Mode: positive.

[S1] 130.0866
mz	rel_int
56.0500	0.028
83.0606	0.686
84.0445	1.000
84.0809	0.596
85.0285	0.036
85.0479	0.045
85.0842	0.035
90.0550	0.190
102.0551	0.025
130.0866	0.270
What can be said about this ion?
C6H12NO2+; most likely C6H11NO2 as [M+H]+. No structure assigned. Confidence 0.98. Elutes at 15 s.
Peak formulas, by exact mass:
m/z 84.0445 C4H6NO+
m/z 84.0809 C5H10N+
m/z 90.0550 C3H8NO2+
m/z 130.0866 C6H12NO2+ precursor
Chance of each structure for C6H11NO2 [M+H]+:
Pipecolic acid, O=C(O)C1CCCCN1: 0.35
2-(prop-1-en-2-ylamino)propanoic acid, C=C(C)NC(C)C(=O)O: 0.07
other: 0.58

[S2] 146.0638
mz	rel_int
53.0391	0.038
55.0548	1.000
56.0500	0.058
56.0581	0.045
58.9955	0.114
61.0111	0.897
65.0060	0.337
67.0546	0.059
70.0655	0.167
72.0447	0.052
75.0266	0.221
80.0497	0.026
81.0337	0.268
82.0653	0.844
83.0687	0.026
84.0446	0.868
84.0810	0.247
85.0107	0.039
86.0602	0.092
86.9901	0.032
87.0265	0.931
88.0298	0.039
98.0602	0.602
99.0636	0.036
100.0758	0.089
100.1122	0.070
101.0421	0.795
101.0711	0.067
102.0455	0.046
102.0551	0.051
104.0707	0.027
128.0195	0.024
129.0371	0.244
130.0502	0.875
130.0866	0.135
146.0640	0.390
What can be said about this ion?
Ion formula C6H12NOS+; adduct and structure open. Confidence 1.00. Elutes at 29 s.
Peak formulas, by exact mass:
m/z 55.0548 C4H7+
m/z 56.0500 C3H6N+
m/z 58.9955 C2H3S+
m/z 61.0111 C2H5S+
m/z 65.0060 CH5OS+
m/z 67.0546 C5H7+
m/z 70.0655 C4H8N+
m/z 72.0447 C3H6NO+
m/z 75.0266 C3H7S+
m/z 81.0337 C5H5O+
m/z 82.0653 C5H8N+
m/z 84.0446 C4H6NO+
m/z 84.0810 C5H10N+
m/z 86.0602 C4H8NO+
m/z 87.0265 C4H7S+
m/z 98.0602 C5H8NO+
m/z 100.0758 C5H10NO+
m/z 101.0421 C5H9S+
m/z 129.0371 C6H9OS+
m/z 146.0640 C6H12NOS+ precursor

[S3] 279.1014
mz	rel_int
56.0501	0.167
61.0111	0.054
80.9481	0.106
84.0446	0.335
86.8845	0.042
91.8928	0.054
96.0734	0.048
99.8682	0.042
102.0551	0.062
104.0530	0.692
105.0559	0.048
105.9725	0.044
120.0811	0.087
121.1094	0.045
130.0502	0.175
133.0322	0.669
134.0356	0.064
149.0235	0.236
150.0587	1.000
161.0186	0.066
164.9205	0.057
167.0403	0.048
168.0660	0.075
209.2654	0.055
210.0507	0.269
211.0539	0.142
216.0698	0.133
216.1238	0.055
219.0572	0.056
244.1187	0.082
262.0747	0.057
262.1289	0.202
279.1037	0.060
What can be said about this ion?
Tentative: gamma-Glutamylmethionine (C10H18N2O5S, [M+H]+), CSCCC(NC(=O)CCC(N)C(=O)O)C(=O)O, or a close isomer. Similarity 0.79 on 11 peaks. Elutes at 32 s.
Peak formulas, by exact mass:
m/z 56.0501 C3H6N+
m/z 61.0111 C2H5S+
m/z 84.0446 C4H6NO+
m/z 102.0551 C4H8NO2+
m/z 104.0530 C4H10NS+
m/z 130.0502 C5H8NO3+
m/z 133.0322 C5H9O2S+
m/z 150.0587 C5H12NO2S+
m/z 168.0660 C8H10NO3+
m/z 216.0698 C9H14NO3S+
m/z 262.0747 C10H16NO5S+
m/z 279.1037 C10H19N2O5S+ precursor

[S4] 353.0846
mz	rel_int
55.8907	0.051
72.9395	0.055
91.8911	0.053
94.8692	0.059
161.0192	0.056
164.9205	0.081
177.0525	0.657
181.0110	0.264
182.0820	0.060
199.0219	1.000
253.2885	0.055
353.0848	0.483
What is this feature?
Ion formula C14H18NaO9+; adduct and structure open. Likely class: Organooxygen compounds. Confidence 0.97. Elutes at 33 s.
Peak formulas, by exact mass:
m/z 177.0525 C8H10NaO3+
m/z 181.0110 C6H6NaO5+
m/z 199.0219 C6H8NaO6+
m/z 353.0848 C14H18NaO9+ precursor
Chance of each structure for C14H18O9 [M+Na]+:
CCc1cc(O)c(OC2OC(C(=O)O)C(O)C(O)C2O)c(O)c1: 0.12
other: 0.88

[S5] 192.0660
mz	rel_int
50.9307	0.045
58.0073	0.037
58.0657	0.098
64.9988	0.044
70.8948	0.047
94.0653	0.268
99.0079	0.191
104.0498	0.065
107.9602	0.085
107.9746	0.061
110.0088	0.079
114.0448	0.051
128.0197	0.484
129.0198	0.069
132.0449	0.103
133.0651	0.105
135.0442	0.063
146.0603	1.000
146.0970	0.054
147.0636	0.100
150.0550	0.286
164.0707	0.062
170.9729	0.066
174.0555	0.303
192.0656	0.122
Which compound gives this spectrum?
Ion formula C10H10NO3+; adduct and structure open. May be an in-source fragment. Confidence 1.00. Elutes at 34 s.
Peak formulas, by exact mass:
m/z 94.0653 C6H8N+
m/z 99.0079 C4H3O3+
m/z 104.0498 C7H6N+
m/z 132.0449 C8H6NO+
m/z 133.0651 C9H9O+
m/z 135.0442 C8H7O2+
m/z 146.0603 C9H8NO+
m/z 150.0550 C8H8NO2+
m/z 164.0707 C9H10NO2+
m/z 174.0555 C10H8NO2+
m/z 192.0656 C10H10NO3+ precursor

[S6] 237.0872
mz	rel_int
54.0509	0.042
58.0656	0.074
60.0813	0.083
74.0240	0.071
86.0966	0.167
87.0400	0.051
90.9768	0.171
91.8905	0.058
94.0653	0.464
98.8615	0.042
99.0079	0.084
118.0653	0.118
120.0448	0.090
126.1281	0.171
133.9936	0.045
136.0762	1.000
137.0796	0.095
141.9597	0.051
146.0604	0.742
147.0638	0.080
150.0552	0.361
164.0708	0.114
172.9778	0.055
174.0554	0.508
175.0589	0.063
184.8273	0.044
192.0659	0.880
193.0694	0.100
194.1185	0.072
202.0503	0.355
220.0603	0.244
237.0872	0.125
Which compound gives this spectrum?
Tentative: Formylkynurenine (C11H12N2O4, [M+H]+), c1(NC=O)ccccc1C(=O)CC(N)C(=O)O, or a close isomer. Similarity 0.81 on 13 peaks. Elutes at 34 s.
Peak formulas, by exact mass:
m/z 74.0240 C2H4NO2+
m/z 94.0653 C6H8N+
m/z 99.0079 C4H3O3+
m/z 118.0653 C8H8N+
m/z 120.0448 C7H6NO+
m/z 136.0762 C8H10NO+
m/z 146.0604 C9H8NO+
m/z 150.0552 C8H8NO2+
m/z 164.0708 C9H10NO2+
m/z 174.0554 C10H8NO2+
m/z 192.0659 C10H10NO3+
m/z 202.0503 C11H8NO3+
m/z 220.0603 C11H10NO4+
m/z 237.0872 C11H13N2O4+ precursor

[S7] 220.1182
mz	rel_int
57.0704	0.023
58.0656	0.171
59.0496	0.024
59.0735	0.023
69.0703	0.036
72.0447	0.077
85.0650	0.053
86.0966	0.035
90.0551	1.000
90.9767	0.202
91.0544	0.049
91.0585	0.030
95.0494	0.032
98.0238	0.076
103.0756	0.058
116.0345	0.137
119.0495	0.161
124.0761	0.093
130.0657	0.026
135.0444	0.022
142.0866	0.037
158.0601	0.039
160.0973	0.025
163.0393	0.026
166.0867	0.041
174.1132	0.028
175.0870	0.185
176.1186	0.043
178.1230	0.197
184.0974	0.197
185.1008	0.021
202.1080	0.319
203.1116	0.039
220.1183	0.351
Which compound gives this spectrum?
Formula C9H17NO5, ion [M+H]+. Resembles pantothenic acid (CC(C)(CO)C(O)C(=O)NCCC(=O)O) but not peak for peak; possibly an isomer. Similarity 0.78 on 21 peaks. Elutes at 37 s.
Peak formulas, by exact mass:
m/z 57.0704 C4H9+
m/z 59.0496 C3H7O+
m/z 69.0703 C5H9+
m/z 72.0447 C3H6NO+
m/z 85.0650 C5H9O+
m/z 86.0966 C5H12N+
m/z 90.0551 C3H8NO2+
m/z 95.0494 C6H7O+
m/z 98.0238 C4H4NO2+
m/z 103.0756 C5H11O2+
m/z 116.0345 C4H6NO3+
m/z 124.0761 C7H10NO+
m/z 142.0866 C7H12NO2+
m/z 160.0973 C7H14NO3+
m/z 166.0867 C9H12NO2+
m/z 174.1132 C8H16NO3+
m/z 184.0974 C9H14NO3+
m/z 202.1080 C9H16NO4+
m/z 220.1183 C9H18NO5+ precursor

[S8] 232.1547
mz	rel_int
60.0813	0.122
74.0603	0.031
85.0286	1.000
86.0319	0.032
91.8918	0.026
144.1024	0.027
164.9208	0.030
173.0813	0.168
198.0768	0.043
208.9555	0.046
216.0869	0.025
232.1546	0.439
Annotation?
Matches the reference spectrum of CAR 4:0: C11H22NO4, ion [M]+. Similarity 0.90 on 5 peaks. Elutes at 39 s.
Peak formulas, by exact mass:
m/z 60.0813 C3H10N+
m/z 85.0286 C4H5O2+
m/z 144.1024 C7H14NO2+
m/z 173.0813 C8H13O4+
m/z 232.1546 C11H22NO4+ precursor

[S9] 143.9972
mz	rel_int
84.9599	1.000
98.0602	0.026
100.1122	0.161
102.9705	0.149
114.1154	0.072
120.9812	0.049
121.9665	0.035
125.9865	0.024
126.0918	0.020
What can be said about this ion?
No confident match or formula. Elutes at 45 s.

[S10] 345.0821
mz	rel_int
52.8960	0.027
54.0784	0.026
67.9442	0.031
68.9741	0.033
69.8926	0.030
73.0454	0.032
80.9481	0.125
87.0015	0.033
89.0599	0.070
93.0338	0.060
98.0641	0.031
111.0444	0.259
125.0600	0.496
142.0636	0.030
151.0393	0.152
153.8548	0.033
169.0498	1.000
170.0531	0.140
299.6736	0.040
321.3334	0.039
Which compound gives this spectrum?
Ion formula C14H17O10+; adduct and structure open. Confidence 0.93. Elutes at 63 s.
Peak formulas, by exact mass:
m/z 89.0599 C4H9O2+
m/z 93.0338 C6H5O+
m/z 111.0444 C6H7O2+
m/z 125.0600 C7H9O2+
m/z 151.0393 C8H7O3+
m/z 169.0498 C8H9O4+
Chance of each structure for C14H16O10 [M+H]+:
Vanillic acid glucuronide, COc1cc(C(=O)OC2OC(C(=O)O)C(O)C(O)C2O)ccc1O: 0.19
other: 0.81

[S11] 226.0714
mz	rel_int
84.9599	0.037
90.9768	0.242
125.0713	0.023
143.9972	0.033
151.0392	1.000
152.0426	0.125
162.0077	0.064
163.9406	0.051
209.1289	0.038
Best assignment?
Ion formula C10H12NO5+; adduct and structure open. Confidence 0.99. Elutes at 85 s.
Peak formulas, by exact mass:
m/z 151.0392 C8H7O3+

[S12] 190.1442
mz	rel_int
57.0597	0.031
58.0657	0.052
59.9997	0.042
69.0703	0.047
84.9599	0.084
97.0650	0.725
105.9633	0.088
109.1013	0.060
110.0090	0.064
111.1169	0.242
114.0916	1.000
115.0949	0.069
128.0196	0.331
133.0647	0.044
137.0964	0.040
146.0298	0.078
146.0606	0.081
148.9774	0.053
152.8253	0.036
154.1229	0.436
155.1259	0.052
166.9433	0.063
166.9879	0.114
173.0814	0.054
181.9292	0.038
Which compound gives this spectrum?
C9H20NO3+; most likely C9H19NO3 as [M+H]+. No structure assigned. Confidence 0.92. Elutes at 94 s.
Peak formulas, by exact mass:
m/z 58.0657 C3H8N+
m/z 69.0703 C5H9+
m/z 97.0650 C6H9O+
m/z 109.1013 C8H13+
m/z 111.1169 C8H15+
m/z 114.0916 C6H12NO+
m/z 137.0964 C9H13O+
m/z 154.1229 C9H16NO+

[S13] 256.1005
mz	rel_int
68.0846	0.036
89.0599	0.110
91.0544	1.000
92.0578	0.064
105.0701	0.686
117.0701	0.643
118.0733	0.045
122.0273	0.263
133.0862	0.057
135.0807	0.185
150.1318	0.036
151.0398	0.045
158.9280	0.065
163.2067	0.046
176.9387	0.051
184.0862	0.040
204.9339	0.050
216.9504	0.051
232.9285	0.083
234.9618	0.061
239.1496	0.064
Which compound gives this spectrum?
C12H18NO3S+; most likely C12H17NO3S as [M+H]+. No structure assigned. Confidence 0.92. Elutes at 114 s.
Peak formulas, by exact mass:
m/z 91.0544 C7H7+
m/z 105.0701 C8H9+
m/z 117.0701 C9H9+
m/z 122.0273 C3H8NO2S+
m/z 135.0807 C9H11O+
m/z 151.0398 C8H7O3+
Chance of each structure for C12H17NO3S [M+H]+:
NC(CSC(CCO)c1ccccc1)C(=O)O (in silico): 0.16
other: 0.84

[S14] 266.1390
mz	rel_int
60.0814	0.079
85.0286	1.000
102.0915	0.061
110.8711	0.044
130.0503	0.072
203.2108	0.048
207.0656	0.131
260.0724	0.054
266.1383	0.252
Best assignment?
Ion formula C14H20NO4+; adduct and structure open. Confidence 1.00. Elutes at 133 s.
Peak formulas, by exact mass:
m/z 60.0814 C3H10N+
m/z 85.0286 C4H5O2+
m/z 102.0915 C5H12NO+
m/z 130.0503 C5H8NO3+
m/z 207.0656 C11H11O4+
m/z 266.1383 C14H20NO4+ precursor

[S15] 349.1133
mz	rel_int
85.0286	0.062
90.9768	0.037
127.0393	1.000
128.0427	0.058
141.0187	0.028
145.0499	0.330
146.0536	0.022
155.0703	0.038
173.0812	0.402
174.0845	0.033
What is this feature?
Ion formula C14H21O10+; adduct and structure open. Confidence 0.99. Elutes at 134 s.
Peak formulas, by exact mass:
m/z 85.0286 C4H5O2+
m/z 127.0393 C6H7O3+
m/z 145.0499 C6H9O4+
m/z 173.0812 C8H13O4+

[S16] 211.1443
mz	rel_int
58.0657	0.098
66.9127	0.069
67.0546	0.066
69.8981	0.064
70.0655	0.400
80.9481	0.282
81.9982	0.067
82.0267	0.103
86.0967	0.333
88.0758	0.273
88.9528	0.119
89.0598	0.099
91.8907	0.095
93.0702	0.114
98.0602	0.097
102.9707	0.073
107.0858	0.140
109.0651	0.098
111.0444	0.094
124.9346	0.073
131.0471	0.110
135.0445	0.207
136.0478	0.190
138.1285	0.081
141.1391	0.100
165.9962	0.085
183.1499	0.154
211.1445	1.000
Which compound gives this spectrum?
Ion formula C11H19N2O2+; adduct and structure open. Confidence 0.92. Elutes at 146 s.
Peak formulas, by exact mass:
m/z 58.0657 C3H8N+
m/z 67.0546 C5H7+
m/z 70.0655 C4H8N+
m/z 86.0967 C5H12N+
m/z 88.0758 C4H10NO+
m/z 93.0702 C7H9+
m/z 98.0602 C5H8NO+
m/z 107.0858 C8H11+
m/z 109.0651 C7H9O+
m/z 111.0444 C6H7O2+
m/z 138.1285 C9H16N+
m/z 141.1391 C8H17N2+
m/z 183.1499 C10H19N2O+
m/z 211.1445 C11H19N2O2+ precursor

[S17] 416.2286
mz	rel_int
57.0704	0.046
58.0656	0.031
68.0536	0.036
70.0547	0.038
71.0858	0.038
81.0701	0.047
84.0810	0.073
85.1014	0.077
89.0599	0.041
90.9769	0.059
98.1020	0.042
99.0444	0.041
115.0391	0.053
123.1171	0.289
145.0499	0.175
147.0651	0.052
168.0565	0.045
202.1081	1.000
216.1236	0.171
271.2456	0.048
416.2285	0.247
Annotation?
C20H34NO8+; most likely C20H33NO8 as [M+H]+. No structure assigned. Confidence 0.91. Elutes at 155 s.
Peak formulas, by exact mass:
m/z 57.0704 C4H9+
m/z 81.0701 C6H9+
m/z 84.0810 C5H10N+
m/z 85.1014 C6H13+
m/z 89.0599 C4H9O2+
m/z 99.0444 C5H7O2+
m/z 115.0391 C5H7O3+
m/z 123.1171 C9H15+
m/z 145.0499 C6H9O4+
m/z 147.0651 C6H11O4+
m/z 202.1081 C9H16NO4+
m/z 216.1236 C10H18NO4+
m/z 416.2285 C20H34NO8+ precursor
Chance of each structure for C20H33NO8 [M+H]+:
COC(=O)CCC(=O)OC1CC(C)(C)N(CCOC(=O)CCC(=O)O)C(C)(C)C1 (in silico): 0.21
other: 0.79

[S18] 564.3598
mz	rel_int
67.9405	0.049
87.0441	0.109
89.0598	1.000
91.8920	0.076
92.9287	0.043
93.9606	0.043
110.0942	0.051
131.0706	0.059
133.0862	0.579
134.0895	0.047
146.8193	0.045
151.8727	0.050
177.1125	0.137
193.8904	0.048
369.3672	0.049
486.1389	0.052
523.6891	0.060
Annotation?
C24H50O13, seen as [M+NH4]+; assigned to dodecaethylene glycol, OCCOCCOCCOCCOCCOCCOCCOCCOCCOCCOCCOCCO. Likely class: Organooxygen compounds. Confidence 0.94. Elutes at 166 s.
Peak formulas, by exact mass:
m/z 87.0441 C4H7O2+
m/z 89.0598 C4H9O2+ (*CCOCCO)
m/z 131.0706 C6H11O3+
m/z 133.0862 C6H13O3+ (*CCOCCOCCO)
m/z 177.1125 C8H17O4+ (*CCOCCOCCOCCO)
Chance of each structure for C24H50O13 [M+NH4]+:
dodecaethylene glycol, OCCOCCOCCOCCOCCOCCOCCOCCOCCOCCOCCOCCO: 0.94
other: 0.06

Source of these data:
Source: Homo sapiens
Instrument: Q Exactive
Material: serum
Dataset: U19 T1000 Serum Untargeted Metabolomics
